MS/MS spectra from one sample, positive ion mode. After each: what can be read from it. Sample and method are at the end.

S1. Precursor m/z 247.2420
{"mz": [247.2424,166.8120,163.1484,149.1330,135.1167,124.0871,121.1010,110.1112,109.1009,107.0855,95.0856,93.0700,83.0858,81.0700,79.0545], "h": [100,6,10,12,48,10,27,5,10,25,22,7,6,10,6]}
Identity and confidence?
The ion is C18H31+. Possibly formed in the source. (p = 1.00). RT 673 s.

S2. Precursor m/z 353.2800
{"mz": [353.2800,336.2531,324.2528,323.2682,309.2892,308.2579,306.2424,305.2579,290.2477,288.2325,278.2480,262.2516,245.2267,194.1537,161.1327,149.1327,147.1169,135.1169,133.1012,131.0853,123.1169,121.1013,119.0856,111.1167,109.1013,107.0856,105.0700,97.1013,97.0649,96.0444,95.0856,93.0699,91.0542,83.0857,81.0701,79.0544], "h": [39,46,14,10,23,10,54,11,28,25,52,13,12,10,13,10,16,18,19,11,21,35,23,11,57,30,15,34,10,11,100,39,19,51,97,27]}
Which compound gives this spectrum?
The ion is C20H37N2O3+. (p = 0.99). RT 673 s.

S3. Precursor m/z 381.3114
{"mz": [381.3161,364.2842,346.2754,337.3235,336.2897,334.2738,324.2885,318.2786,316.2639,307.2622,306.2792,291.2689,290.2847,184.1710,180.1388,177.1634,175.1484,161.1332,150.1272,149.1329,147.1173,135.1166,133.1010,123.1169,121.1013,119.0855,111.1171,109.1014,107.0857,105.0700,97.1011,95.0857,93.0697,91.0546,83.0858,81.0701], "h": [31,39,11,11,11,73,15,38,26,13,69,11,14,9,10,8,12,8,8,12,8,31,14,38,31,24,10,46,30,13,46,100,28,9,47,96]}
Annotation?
The ion is C22H41N2O3+. (p = 0.96). RT 702 s.

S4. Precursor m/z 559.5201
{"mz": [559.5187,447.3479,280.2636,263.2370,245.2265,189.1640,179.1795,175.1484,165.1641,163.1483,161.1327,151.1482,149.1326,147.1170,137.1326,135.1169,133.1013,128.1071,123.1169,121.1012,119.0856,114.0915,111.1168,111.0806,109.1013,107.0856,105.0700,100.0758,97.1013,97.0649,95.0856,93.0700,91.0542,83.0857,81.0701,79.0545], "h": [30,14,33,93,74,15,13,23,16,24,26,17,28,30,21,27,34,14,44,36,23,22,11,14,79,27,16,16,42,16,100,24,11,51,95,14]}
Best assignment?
The ion is C36H67N2O2+. (p = 0.97). RT 657 s.

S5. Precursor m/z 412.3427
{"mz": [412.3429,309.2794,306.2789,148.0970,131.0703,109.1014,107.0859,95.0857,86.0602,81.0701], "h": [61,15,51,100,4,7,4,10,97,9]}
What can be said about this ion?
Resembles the [M+H]+ spectrum of FA 18:1 amide of gamma-aminobutyric acid (m/z 368.3159); the precursor differs by +C2H4O. So [M+H]+ of C24H45NO4. The link is tentative. RT 666 s.

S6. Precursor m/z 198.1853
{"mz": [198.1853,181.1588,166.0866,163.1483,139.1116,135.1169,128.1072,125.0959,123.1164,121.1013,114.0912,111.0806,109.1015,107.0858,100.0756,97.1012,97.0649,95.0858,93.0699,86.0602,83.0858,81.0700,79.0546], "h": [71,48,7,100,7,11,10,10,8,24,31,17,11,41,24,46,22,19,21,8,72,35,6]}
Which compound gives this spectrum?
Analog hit: 3-hydroxylauric acid | CCCCCCCCCC(O)CC(=O)O | [M+H-H2O]+ | delta -0.9840 | +HN -O. That gives C12H24NO+. Reads as O replaced by NH (such as acid to amide). RT 657 s.

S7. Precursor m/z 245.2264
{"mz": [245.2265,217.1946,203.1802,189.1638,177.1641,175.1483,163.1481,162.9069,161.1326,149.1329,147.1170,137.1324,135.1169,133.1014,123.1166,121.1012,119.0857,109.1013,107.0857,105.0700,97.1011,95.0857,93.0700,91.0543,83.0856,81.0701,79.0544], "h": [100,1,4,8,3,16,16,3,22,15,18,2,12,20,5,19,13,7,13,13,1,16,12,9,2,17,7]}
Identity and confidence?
The ion is C18H29+. (p = 1.00) May be an in-source fragment of S4. RT 655 s.

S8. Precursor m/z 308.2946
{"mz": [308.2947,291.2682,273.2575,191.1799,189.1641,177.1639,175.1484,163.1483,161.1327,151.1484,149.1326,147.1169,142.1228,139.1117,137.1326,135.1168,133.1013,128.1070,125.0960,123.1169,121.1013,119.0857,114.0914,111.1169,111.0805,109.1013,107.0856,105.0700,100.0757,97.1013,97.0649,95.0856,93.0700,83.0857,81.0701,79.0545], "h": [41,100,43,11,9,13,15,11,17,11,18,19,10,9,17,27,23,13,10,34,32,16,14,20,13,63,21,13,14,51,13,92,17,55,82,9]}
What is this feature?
The ion is C20H38NO+. (p = 1.00). RT 679 s.

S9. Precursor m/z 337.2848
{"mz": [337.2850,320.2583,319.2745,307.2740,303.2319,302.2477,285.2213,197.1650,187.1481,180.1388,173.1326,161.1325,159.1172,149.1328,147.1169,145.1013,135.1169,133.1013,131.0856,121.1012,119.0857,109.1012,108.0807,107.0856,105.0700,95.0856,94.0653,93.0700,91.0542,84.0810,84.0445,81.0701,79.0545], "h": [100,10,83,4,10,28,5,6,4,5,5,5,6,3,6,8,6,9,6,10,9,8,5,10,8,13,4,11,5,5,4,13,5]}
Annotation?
The ion is C20H37N2O2+. (p = 0.99). RT 658 s.

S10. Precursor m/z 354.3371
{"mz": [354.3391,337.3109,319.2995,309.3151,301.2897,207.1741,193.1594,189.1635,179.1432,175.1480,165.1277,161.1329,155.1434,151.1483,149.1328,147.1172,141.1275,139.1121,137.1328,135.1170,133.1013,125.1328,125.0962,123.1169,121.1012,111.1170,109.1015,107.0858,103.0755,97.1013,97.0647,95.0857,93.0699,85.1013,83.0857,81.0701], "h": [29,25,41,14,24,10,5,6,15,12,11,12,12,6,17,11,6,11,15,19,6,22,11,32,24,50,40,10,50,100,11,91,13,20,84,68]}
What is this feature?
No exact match. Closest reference: a known compound, NCCCCCCCCCCCCCCCC(=O)C1CCCCC1 ([M+H]+ 338.3417), shifted by +15.9949 (+O). Formula C22H43NO2, [M+H]+. The scaffold is a hypothesis. RT 670 s.

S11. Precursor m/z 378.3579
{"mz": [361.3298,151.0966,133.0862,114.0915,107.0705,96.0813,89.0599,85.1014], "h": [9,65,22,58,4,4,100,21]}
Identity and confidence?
The ion is C21H48NO4+. Likely class: Organooxygen compounds. (p = 1.00). RT 697 s.

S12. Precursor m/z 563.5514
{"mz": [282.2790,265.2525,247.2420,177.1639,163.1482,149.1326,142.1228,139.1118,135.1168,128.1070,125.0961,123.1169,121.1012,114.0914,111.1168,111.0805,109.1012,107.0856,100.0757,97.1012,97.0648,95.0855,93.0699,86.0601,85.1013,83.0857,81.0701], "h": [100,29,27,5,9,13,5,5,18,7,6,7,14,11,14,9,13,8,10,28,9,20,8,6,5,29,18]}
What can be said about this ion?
The ion is C36H71N2O2+. Likely class: Fatty Acyls. (p = 1.00). RT 674 s.

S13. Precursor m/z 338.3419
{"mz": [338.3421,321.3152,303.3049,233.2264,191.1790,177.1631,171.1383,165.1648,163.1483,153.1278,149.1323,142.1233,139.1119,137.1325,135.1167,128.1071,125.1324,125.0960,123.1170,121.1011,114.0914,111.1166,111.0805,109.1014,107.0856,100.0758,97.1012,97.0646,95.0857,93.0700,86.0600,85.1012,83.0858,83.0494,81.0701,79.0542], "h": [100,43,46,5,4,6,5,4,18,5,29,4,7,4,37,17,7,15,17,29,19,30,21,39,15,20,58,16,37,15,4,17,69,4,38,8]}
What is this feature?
The ion is C22H44NO+. Likely class: Fatty Acyls. (p = 1.00). RT 688 s.

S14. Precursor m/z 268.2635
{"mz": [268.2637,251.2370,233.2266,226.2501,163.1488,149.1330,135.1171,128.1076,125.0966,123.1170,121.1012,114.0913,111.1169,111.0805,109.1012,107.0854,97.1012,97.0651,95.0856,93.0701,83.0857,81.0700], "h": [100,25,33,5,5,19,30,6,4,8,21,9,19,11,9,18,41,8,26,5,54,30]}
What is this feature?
The ion is C17H34NO+. Possibly formed in the source. (p = 1.00). RT 665 s.

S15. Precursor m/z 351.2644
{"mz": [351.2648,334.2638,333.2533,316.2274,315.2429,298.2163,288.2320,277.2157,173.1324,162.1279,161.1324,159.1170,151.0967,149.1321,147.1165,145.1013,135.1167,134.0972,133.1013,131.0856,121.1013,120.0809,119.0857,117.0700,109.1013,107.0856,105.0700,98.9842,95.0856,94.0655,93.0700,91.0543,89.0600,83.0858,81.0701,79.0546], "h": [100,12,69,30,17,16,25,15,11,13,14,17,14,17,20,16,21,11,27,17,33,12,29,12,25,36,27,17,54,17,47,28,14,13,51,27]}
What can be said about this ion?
Ion C20H35N2O3+, likely [M+H]+ of C20H34N2O3; structure open. (p = 0.84). RT 658 s.

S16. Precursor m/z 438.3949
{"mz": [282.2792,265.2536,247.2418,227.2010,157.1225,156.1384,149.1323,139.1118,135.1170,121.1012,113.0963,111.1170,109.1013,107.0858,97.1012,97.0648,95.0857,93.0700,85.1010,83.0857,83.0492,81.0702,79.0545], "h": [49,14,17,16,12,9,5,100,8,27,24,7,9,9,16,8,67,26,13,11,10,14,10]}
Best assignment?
Ion formula probably C27H52NO3+. (p = 0.79). RT 693 s.

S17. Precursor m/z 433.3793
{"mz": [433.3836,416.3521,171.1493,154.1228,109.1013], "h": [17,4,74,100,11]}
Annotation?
The ion is C27H49N2O2+. (p = 0.99). RT 663 s.

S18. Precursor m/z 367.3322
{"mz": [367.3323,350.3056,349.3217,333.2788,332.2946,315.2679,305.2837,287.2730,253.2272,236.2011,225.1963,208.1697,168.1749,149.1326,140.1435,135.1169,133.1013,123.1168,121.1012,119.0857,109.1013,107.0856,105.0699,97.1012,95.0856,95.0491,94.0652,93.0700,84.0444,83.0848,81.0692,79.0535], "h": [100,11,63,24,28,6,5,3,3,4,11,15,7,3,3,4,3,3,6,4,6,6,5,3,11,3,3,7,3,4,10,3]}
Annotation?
The ion is C22H43N2O2+. (p = 0.99). RT 702 s.

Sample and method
Source given for the study: environmental samples
Mass spectrometer: Q Exactive
This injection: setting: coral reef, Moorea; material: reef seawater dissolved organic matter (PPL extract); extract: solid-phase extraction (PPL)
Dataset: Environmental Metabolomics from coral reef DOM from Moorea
